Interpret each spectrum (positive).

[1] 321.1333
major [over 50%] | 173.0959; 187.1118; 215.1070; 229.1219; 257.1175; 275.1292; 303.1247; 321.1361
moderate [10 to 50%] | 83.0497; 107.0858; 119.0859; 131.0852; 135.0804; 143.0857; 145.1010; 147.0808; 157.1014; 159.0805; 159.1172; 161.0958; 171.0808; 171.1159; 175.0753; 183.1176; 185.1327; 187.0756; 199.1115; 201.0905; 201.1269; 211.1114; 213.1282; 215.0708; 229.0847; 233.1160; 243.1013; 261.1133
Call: C17H21O6+; most likely C17H20O6 as [M+H]+. No structure assigned. Confidence 0.92. Retention 3.9 min.
Peak formulas, by exact mass: m/z 321.1361 precursor; m/z 303.1247 C17H19O5+; m/z 275.1292 C16H19O4+; m/z 261.1133 C15H17O4+; m/z 257.1175 C16H17O3+; m/z 215.1070 C14H15O2+; m/z 215.0708 C13H11O3+; m/z 213.1282 C15H17O+; m/z 211.1114 C15H15O+; m/z 199.1115 C14H15O+; m/z 187.1118 C13H15O+; m/z 187.0756 C12H11O2+; m/z 185.1327 C14H17+; m/z 183.1176 C14H15+; m/z 175.0753 C11H11O2+; m/z 173.0959 C12H13O+; m/z 171.0808 C12H11O+; m/z 161.0958 C11H13O+; m/z 159.1172 C12H15+; m/z 159.0805 C11H11O+; m/z 157.1014 C12H13+; m/z 147.0808 C10H11O+; m/z 145.1010 C11H13+; m/z 143.0857 C11H11+; m/z 135.0804 C9H11O+; m/z 131.0852 C10H11+; m/z 119.0859 C9H11+; m/z 107.0858 C8H11+; m/z 83.0497 C5H7O+

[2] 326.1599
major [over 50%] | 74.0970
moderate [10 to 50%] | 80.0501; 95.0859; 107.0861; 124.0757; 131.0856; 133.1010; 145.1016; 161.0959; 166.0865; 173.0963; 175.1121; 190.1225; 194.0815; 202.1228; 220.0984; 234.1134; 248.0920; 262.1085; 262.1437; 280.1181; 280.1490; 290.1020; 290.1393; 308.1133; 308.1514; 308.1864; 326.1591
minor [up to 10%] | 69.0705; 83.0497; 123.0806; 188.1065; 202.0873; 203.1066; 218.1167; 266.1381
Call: Ion formula C16H24NO6+; adduct and structure open. Confidence 0.99. Retention 2.9 min.
Peak formulas, by exact mass: m/z 326.1591 precursor; m/z 290.1393 C16H20NO4+; m/z 280.1181 C14H18NO5+; m/z 262.1437 C15H20NO3+; m/z 262.1085 C14H16NO4+; m/z 248.0920 C13H14NO4+; m/z 234.1134 C13H16NO3+; m/z 220.0984 C12H14NO3+; m/z 203.1066 C13H15O2+; m/z 202.1228 C13H16NO+; m/z 194.0815 C10H12NO3+; m/z 190.1225 C12H16NO+; m/z 175.1121 C12H15O+; m/z 173.0963 C12H13O+; m/z 166.0865 C9H12NO2+; m/z 161.0959 C11H13O+; m/z 145.1016 C11H13+; m/z 133.1010 C10H13+; m/z 131.0856 C10H11+; m/z 124.0757 C7H10NO+; m/z 123.0806 C8H11O+; m/z 107.0861 C8H11+; m/z 95.0859 C7H11+; m/z 83.0497 C5H7O+; m/z 80.0501 C5H6N+; m/z 74.0970 C4H12N+; m/z 69.0705 C5H9+

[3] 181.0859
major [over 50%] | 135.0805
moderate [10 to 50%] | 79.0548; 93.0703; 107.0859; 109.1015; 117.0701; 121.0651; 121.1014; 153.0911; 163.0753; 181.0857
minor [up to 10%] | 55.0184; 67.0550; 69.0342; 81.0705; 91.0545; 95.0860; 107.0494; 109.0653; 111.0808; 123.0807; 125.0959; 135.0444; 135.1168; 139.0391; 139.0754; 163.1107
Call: Ion formula C10H13O3+; adduct and structure open. Confidence 1.00. Retention 3.6 min.
Peak formulas, by exact mass: m/z 181.0857 precursor; m/z 163.0753 C10H11O2+; m/z 153.0911 C9H13O2+; m/z 139.0754 C8H11O2+; m/z 135.0805 C9H11O+; m/z 135.0444 C8H7O2+; m/z 125.0959 C8H13O+; m/z 121.0651 C8H9O+; m/z 117.0701 C9H9+; m/z 109.1015 C8H13+; m/z 107.0859 C8H11+; m/z 93.0703 C7H9+; m/z 79.0548 C6H7+; m/z 67.0550 C5H7+

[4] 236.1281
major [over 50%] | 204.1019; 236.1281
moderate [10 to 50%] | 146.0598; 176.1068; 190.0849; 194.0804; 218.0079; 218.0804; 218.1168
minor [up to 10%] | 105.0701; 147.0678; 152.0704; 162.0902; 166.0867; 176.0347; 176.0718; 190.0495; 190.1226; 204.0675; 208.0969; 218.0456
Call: Ion formula C13H18NO3+; adduct and structure open. Confidence 0.99. Retention 2.7 min.
Peak formulas, by exact mass: m/z 236.1281 precursor; m/z 208.0969 C11H14NO3+; m/z 204.1019 C12H14NO2+; m/z 190.1226 C12H16NO+; m/z 176.1068 C11H14NO+; m/z 176.0718 C10H10NO2+; m/z 146.0598 C9H8NO+; m/z 105.0701 C8H9+

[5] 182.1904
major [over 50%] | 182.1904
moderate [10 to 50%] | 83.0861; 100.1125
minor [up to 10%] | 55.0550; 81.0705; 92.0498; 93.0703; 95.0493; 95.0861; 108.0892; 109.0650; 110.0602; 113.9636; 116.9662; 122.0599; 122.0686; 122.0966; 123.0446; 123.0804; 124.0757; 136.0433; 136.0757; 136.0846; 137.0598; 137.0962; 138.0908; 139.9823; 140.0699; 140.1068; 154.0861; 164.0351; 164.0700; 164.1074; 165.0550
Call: Ion formula C12H24N+; adduct and structure open. Confidence 1.00. Retention 3.3 min.
Peak formulas, by exact mass: m/z 182.1904 precursor; m/z 100.1125 C6H14N+; m/z 95.0861 C7H11+; m/z 93.0703 C7H9+; m/z 83.0861 C6H11+; m/z 55.0550 C4H7+

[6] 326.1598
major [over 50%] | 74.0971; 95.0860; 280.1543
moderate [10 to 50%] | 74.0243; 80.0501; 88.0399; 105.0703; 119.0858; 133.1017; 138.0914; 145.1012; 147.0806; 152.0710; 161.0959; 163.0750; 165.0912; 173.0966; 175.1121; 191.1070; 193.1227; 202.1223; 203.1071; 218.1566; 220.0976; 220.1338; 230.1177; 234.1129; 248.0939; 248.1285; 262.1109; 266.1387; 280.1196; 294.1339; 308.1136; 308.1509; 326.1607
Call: Ion formula C16H24NO6+; adduct and structure open. Likely class: Carboxylic acids and derivatives. Confidence 1.00. Retention 3.6 min.
Peak formulas, by exact mass: m/z 326.1607 precursor; m/z 308.1509 C16H22NO5+; m/z 294.1339 C15H20NO5+; m/z 280.1543 C15H22NO4+; m/z 280.1196 C14H18NO5+; m/z 266.1387 C14H20NO4+; m/z 248.1285 C14H18NO3+; m/z 234.1129 C13H16NO3+; m/z 230.1177 C14H16NO2+; m/z 220.1338 C13H18NO2+; m/z 220.0976 C12H14NO3+; m/z 203.1071 C13H15O2+; m/z 202.1223 C13H16NO+; m/z 193.1227 C12H17O2+; m/z 191.1070 C12H15O2+; m/z 175.1121 C12H15O+; m/z 173.0966 C12H13O+; m/z 165.0912 C10H13O2+; m/z 163.0750 C10H11O2+; m/z 161.0959 C11H13O+; m/z 152.0710 C8H10NO2+; m/z 147.0806 C10H11O+; m/z 145.1012 C11H13+; m/z 138.0914 C8H12NO+; m/z 133.1017 C10H13+; m/z 119.0858 C9H11+; m/z 105.0703 C8H9+; m/z 95.0860 C7H11+; m/z 88.0399 C3H6NO2+; m/z 80.0501 C5H6N+; m/z 74.0971 C4H12N+; m/z 74.0243 C2H4NO2+

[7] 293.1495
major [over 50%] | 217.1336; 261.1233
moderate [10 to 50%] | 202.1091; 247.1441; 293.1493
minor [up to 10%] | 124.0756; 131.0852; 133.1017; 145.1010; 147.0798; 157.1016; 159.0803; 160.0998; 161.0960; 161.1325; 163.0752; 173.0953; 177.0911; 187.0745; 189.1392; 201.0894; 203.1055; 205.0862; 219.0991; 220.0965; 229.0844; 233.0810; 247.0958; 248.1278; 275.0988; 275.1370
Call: Ion formula C15H21N2O4+; adduct and structure open. Confidence 0.97. Retention 2.8 min.
Peak formulas, by exact mass: m/z 293.1493 precursor; m/z 261.1233 C14H17N2O3+; m/z 247.1441 C14H19N2O2+; m/z 217.1336 C13H17N2O+; m/z 189.1392 C12H17N2+; m/z 161.0960 C11H13O+; m/z 159.0803 C11H11O+; m/z 145.1010 C11H13+; m/z 133.1017 C10H13+; m/z 131.0852 C10H11+; m/z 124.0756 C7H10NO+

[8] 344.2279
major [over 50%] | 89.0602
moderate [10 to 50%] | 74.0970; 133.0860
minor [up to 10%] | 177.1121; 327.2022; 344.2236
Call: [M+NH4]+ of C14H30O8: heptaethylene glycol, OCCOCCOCCOCCOCCOCCOCCO. Likely class: Organooxygen compounds. Confidence 0.94. Retention 2.5 min.
Ranked candidates for C14H30O8 [M+NH4]+: heptaethylene glycol, OCCOCCOCCOCCOCCOCCOCCO 0.94; other 0.06
Peak formulas, by exact mass: m/z 327.2022 C14H31O8+; m/z 177.1121 C8H17O4+; m/z 133.0860 C6H13O3+; m/z 89.0602 C4H9O2+

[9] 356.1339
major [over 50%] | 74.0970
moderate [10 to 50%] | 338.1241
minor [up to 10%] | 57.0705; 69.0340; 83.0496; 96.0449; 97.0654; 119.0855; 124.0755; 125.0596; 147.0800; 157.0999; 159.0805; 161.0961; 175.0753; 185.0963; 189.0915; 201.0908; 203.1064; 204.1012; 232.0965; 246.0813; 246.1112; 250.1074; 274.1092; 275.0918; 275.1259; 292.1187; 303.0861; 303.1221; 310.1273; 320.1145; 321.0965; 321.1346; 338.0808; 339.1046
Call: Ion formula C16H22NO8+; adduct and structure open. Confidence 0.98. Retention 2.7 min.
Peak formulas, by exact mass: m/z 338.1241 C16H20NO7+; m/z 320.1145 C16H18NO6+; m/z 292.1187 C15H18NO5+; m/z 275.0918 C15H15O5+; m/z 274.1092 C15H16NO4+; m/z 189.0915 C12H13O2+; m/z 161.0961 C11H13O+; m/z 159.0805 C11H11O+; m/z 147.0800 C10H11O+; m/z 124.0755 C7H10NO+; m/z 74.0970 C4H12N+; m/z 57.0705 C4H9+

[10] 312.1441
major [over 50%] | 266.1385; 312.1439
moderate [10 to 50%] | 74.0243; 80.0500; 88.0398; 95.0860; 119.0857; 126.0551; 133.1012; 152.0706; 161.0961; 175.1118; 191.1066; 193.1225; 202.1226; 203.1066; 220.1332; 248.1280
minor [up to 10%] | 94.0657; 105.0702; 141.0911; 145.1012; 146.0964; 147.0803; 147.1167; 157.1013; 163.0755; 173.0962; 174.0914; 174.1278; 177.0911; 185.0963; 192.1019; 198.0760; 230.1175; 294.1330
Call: [M+H]+, C15H21NO6, CC(=CC=CC(C)C(=O)O)C1CNC(C(=O)O)C1CC(=O)O, 3-Pyrrolidineacetic acid, 2-carboxy-4-[(1Z,3E,5R)-5-carboxy-1-methyl-1,3-hexadien-1-yl]-, (2S,3S,4S)- [level 2]. Class: Carboxylic acids and derivatives. Retention 2.6 min.
Peak formulas, by exact mass: m/z 312.1439 precursor; m/z 248.1280 C14H18NO3+; m/z 230.1175 C14H16NO2+; m/z 220.1332 C13H18NO2+; m/z 203.1066 C13H15O2+; m/z 202.1226 C13H16NO+; m/z 198.0760 C9H12NO4+; m/z 193.1225 C12H17O2+; m/z 192.1019 C11H14NO2+; m/z 191.1066 C12H15O2+; m/z 185.0963 C13H13O+; m/z 177.0911 C11H13O2+; m/z 175.1118 C12H15O+; m/z 174.1278 C12H16N+; m/z 173.0962 C12H13O+; m/z 163.0755 C10H11O2+; m/z 161.0961 C11H13O+; m/z 157.1013 C12H13+; m/z 152.0706 C8H10NO2+; m/z 147.1167 C11H15+; m/z 147.0803 C10H11O+; m/z 146.0964 C10H12N+; m/z 145.1012 C11H13+; m/z 141.0911 C8H13O2+; m/z 133.1012 C10H13+; m/z 126.0551 C6H8NO2+; m/z 119.0857 C9H11+; m/z 105.0702 C8H9+; m/z 95.0860 C7H11+; m/z 94.0657 C6H8N+; m/z 88.0398 C3H6NO2+; m/z 80.0500 C5H6N+; m/z 74.0243 C2H4NO2+

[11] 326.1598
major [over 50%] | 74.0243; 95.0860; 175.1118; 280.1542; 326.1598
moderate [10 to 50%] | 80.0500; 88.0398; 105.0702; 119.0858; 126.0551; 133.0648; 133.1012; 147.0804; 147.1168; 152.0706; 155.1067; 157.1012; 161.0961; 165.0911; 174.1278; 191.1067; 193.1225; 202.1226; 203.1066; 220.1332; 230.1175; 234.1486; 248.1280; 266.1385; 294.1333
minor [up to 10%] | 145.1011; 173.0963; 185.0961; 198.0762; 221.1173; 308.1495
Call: C16H24NO6+; most likely C16H23NO6 as [M+H]+. No structure assigned. Likely class: Carboxylic acids and derivatives. Confidence 0.96. Retention 3.5 min.
Ranked candidates for C16H23NO6 [M+H]+: COC(=O)C(C)C=CC=C(C)C1CNC(C(=O)O)C1CC(=O)O (in silico) 0.08; CC(=CC=CC(C)(C)C(=O)O)C1CNC(C(=O)O)C1CC(=O)O 0.04; COC(=O)C1NCC(C(C)=CC=CC(C)C(=O)O)C1CC(=O)O (in silico) 0.03; COC(=O)CC1C(C(C)=CC=CC(C)C(=O)O)CNC1C(=O)O (in silico) 0.03; other 0.82
Peak formulas, by exact mass: m/z 326.1598 precursor; m/z 308.1495 C16H22NO5+; m/z 248.1280 C14H18NO3+; m/z 234.1486 C14H20NO2+; m/z 230.1175 C14H16NO2+; m/z 221.1173 C13H17O3+; m/z 220.1332 C13H18NO2+; m/z 203.1066 C13H15O2+; m/z 202.1226 C13H16NO+; m/z 198.0762 C9H12NO4+; m/z 193.1225 C12H17O2+; m/z 191.1067 C12H15O2+; m/z 185.0961 C13H13O+; m/z 175.1118 C12H15O+; m/z 174.1278 C12H16N+; m/z 173.0963 C12H13O+; m/z 165.0911 C10H13O2+; m/z 161.0961 C11H13O+; m/z 157.1012 C12H13+; m/z 155.1067 C9H15O2+; m/z 152.0706 C8H10NO2+; m/z 147.1168 C11H15+; m/z 147.0804 C10H11O+; m/z 145.1011 C11H13+; m/z 133.1012 C10H13+; m/z 133.0648 C9H9O+; m/z 126.0551 C6H8NO2+; m/z 119.0858 C9H11+; m/z 105.0702 C8H9+; m/z 95.0860 C7H11+; m/z 88.0398 C3H6NO2+; m/z 80.0500 C5H6N+; m/z 74.0243 C2H4NO2+

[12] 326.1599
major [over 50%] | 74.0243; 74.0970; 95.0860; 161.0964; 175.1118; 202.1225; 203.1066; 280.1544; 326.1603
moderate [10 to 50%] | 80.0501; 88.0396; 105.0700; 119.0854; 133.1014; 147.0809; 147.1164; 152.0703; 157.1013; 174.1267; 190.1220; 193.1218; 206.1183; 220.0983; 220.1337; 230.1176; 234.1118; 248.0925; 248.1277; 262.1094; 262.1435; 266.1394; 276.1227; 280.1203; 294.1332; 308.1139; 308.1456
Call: Ion formula C16H24NO6+; adduct and structure open. Likely class: Carboxylic acids and derivatives. Confidence 1.00. Retention 3.4 min.
Peak formulas, by exact mass: m/z 326.1603 precursor; m/z 280.1544 C15H22NO4+; m/z 266.1394 C14H20NO4+; m/z 248.0925 C13H14NO4+; m/z 230.1176 C14H16NO2+; m/z 220.1337 C13H18NO2+; m/z 220.0983 C12H14NO3+; m/z 206.1183 C12H16NO2+; m/z 203.1066 C13H15O2+; m/z 202.1225 C13H16NO+; m/z 175.1118 C12H15O+; m/z 161.0964 C11H13O+; m/z 157.1013 C12H13+; m/z 152.0703 C8H10NO2+; m/z 147.1164 C11H15+; m/z 147.0809 C10H11O+; m/z 133.1014 C10H13+; m/z 119.0854 C9H11+; m/z 105.0700 C8H9+; m/z 95.0860 C7H11+; m/z 88.0396 C3H6NO2+; m/z 80.0501 C5H6N+; m/z 74.0970 C4H12N+; m/z 74.0243 C2H4NO2+

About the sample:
Source given for the study: environmental samples
MS platform: Q Exactive HF
Preparation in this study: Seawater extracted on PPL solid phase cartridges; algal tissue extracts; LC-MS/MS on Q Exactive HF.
Run details: setting: kelp forest site 2; extract: PPL solid phase extraction; water position: Benthos; material: seawater dissolved organic matter
Data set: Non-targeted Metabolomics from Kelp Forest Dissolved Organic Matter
